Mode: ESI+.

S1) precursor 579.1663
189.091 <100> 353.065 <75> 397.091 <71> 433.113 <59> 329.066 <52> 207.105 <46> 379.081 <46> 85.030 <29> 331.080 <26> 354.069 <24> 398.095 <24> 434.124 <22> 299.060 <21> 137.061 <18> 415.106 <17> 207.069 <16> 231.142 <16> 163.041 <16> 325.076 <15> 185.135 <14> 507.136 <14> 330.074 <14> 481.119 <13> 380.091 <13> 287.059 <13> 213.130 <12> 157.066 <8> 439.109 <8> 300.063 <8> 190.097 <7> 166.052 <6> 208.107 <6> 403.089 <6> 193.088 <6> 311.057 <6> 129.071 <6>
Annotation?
Not annotated. Observed at 2.9 min.

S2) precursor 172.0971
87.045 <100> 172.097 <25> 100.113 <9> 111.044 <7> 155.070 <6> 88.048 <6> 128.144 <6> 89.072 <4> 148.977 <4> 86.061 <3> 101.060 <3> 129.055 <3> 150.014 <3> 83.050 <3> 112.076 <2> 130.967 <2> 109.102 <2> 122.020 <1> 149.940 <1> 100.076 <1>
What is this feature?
The ion is C8H14NO3+. (p = 0.99). Observed at 2.9 min.

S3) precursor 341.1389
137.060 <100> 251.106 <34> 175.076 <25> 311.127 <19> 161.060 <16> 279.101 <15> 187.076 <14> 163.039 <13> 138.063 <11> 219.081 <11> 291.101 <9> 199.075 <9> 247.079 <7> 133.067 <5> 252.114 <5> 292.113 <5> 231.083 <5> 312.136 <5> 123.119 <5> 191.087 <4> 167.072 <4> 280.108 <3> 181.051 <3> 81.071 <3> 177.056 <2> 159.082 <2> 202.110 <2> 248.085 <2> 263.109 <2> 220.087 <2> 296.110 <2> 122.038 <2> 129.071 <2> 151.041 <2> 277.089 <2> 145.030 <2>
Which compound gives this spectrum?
The ion is C20H21O5+. (p = 1.00). Observed at 2.9 min.

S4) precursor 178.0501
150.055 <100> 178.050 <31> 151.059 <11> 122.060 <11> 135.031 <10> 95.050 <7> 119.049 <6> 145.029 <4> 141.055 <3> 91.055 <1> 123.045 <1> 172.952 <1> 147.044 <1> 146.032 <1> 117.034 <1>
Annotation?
The ion is C9H8NO3+. (p = 1.00). Observed at 3.0 min.

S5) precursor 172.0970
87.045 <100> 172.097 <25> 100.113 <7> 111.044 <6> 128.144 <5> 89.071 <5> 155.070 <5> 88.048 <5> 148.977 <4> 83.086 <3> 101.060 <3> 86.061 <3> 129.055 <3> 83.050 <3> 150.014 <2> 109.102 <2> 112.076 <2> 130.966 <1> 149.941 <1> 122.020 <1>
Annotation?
The ion is C8H14NO3+. (p = 0.99). Observed at 3.0 min.

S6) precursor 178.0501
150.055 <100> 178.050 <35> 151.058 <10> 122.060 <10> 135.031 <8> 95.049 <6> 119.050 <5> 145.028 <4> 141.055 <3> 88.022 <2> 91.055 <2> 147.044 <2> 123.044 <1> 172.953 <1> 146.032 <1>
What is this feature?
Main product ions: 150.055 C8H8NO2+, 122.060 C7H8NO+, 119.050 C8H7O+, 95.049 C6H7O+. The ion is C9H8NO3+. (p = 1.00). Observed at 3.1 min.

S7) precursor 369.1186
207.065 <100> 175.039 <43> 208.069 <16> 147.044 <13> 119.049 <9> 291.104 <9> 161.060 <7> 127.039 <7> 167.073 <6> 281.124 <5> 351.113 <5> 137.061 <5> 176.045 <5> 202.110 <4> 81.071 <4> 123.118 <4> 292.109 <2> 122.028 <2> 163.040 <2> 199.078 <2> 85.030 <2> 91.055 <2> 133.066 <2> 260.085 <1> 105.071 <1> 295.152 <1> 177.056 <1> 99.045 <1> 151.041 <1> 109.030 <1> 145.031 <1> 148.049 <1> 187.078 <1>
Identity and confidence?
Main product ions: 207.065 C11H11O4+, 175.039 C10H7O3+, 161.060 C10H9O2+, 147.044 C9H7O2+, 127.039 C6H7O3+, 119.049 C8H7O+. The ion is C17H21O9+. (p = 1.00). Observed at 3.1 min.

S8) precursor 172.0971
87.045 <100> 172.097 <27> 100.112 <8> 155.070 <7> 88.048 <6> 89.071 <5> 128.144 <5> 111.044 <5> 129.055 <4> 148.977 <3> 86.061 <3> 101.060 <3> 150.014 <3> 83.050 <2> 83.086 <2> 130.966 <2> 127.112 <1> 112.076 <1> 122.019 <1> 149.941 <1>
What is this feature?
The ion is C8H14NO3+. (p = 0.99). Observed at 3.1 min.

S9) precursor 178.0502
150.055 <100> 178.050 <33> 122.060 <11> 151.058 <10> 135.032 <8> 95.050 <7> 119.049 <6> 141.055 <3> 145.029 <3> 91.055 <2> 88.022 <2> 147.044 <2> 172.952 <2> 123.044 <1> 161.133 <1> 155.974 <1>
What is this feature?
The ion is C9H8NO3+. (p = 1.00). Observed at 3.2 min.

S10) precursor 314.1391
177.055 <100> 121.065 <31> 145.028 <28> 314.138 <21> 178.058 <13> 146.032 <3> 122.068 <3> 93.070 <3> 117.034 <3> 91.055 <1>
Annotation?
Fragment formulas: 177.055 C10H9O3+, 145.028 C9H5O2+, 121.065 C8H9O+, 117.034 C8H5O+, 93.070 C7H9+. Putatively feruloyltyramine (C18H19NO4, [M+H]+): COc1cc(C=CC(O)=NCCc2ccc(O)cc2)ccc1O. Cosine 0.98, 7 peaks. Observed at 3.2 min.

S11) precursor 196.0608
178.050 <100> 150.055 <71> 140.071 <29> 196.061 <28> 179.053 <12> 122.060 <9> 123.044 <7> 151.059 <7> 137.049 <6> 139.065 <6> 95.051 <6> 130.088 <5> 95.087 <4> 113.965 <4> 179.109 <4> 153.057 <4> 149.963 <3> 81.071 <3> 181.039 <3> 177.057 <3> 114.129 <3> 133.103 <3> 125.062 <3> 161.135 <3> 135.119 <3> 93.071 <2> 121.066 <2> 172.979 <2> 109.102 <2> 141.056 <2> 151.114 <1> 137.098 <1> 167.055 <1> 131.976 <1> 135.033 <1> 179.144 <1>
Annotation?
The ion is C9H10NO4+. This ion alone may not settle the call. (p = 0.93). Observed at 3.2 min.

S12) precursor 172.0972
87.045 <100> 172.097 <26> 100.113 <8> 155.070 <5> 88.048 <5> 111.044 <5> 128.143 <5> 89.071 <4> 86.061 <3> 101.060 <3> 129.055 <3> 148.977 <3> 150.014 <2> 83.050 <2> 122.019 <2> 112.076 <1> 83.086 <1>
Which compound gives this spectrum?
The ion is C8H14NO3+. (p = 0.99). Observed at 3.2 min.

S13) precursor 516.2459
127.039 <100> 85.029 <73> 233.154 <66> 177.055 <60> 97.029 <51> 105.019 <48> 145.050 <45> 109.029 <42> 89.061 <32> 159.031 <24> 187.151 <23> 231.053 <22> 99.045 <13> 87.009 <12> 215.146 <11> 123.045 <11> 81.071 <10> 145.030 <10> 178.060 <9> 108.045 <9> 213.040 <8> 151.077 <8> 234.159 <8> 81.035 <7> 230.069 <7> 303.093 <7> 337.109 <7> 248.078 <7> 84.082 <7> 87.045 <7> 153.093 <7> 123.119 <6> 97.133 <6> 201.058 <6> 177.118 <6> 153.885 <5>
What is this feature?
The ion is C24H38NO11+. (p = 0.99). Observed at 3.3 min.

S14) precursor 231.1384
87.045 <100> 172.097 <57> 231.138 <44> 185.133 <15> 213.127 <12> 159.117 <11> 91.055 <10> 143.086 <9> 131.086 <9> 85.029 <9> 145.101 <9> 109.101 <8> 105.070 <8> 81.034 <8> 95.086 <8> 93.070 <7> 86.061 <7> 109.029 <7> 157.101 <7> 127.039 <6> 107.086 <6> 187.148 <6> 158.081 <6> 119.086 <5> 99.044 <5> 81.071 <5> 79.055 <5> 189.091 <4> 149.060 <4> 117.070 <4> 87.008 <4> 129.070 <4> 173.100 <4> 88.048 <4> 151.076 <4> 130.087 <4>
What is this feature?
Peaks explained: 213.127 C15H17O+, 185.133 C14H17+, 159.117 C12H15+, 87.045 C4H7O2+. The ion is C15H19O2+. (p = 1.00). Observed at 3.3 min.
Candidates, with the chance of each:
- Dehydrocostus lactone, C=C1C(=O)OC2C1CCC(=C)C1CCC(=C)C12 as [M+H]+ (8%)
- Atractylenolide III, C=C1CCCC2(C)CC3(O)OC(=O)C(C)=C3CC12 as [M+H-H2O]+ (4%)
- C=C1C(=O)OC2C1CCC1(C)C3CC3C(=C)C21 as [M+H]+ (3%)
- none of these (85%)

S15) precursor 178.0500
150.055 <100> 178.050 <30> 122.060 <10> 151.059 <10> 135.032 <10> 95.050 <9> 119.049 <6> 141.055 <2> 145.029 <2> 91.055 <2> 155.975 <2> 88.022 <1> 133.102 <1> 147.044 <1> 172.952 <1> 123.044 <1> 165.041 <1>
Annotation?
The ion is C9H8NO3+. (p = 1.00). Observed at 3.3 min.

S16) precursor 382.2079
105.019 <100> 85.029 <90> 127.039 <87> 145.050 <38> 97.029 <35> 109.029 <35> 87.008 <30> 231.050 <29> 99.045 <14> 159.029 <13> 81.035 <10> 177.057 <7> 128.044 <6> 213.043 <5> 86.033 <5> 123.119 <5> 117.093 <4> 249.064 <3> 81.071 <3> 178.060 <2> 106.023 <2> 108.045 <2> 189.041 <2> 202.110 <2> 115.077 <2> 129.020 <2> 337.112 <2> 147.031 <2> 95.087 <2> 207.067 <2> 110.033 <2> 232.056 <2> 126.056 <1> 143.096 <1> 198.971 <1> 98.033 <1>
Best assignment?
C16H32NO9+; most likely C16H28O9 as [M+NH4]+. No structure assigned. (p = 0.99). Observed at 3.3 min.

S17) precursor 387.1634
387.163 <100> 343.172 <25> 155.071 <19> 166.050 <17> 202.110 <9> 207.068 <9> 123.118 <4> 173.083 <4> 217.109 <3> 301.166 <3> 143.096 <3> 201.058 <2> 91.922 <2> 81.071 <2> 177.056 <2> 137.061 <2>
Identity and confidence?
C16H28NaO9+; most likely C16H28O9 as [M+Na]+. No structure assigned. This ion alone may not settle the call. (p = 0.92). Observed at 3.3 min.

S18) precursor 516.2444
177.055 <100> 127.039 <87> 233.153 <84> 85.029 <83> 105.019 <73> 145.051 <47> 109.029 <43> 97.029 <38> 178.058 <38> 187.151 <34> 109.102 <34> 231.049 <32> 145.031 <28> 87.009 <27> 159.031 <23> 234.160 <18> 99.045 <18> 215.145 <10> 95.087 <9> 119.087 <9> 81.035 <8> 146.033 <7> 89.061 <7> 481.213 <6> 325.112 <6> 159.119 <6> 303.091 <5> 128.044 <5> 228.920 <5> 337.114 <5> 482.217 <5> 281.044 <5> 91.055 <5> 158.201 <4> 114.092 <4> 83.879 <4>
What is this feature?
Fragment formulas: 233.153 C15H21O2+, 177.055 C10H9O3+, 127.039 C6H7O3+, 109.029 C6H5O2+, 105.019 C3H5O4+, 85.029 C4H5O2+. The ion is C24H38NO11+. (p = 0.95). Observed at 3.3 min.

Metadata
Species: Zea mays
MS platform: Q-Exactive
Health: infected
Method: Q-Exactive LC-MS/MS
Title: 3D-Maize I
Keywords: Maize, Metabolomics, LC-MS/MS
MassIVE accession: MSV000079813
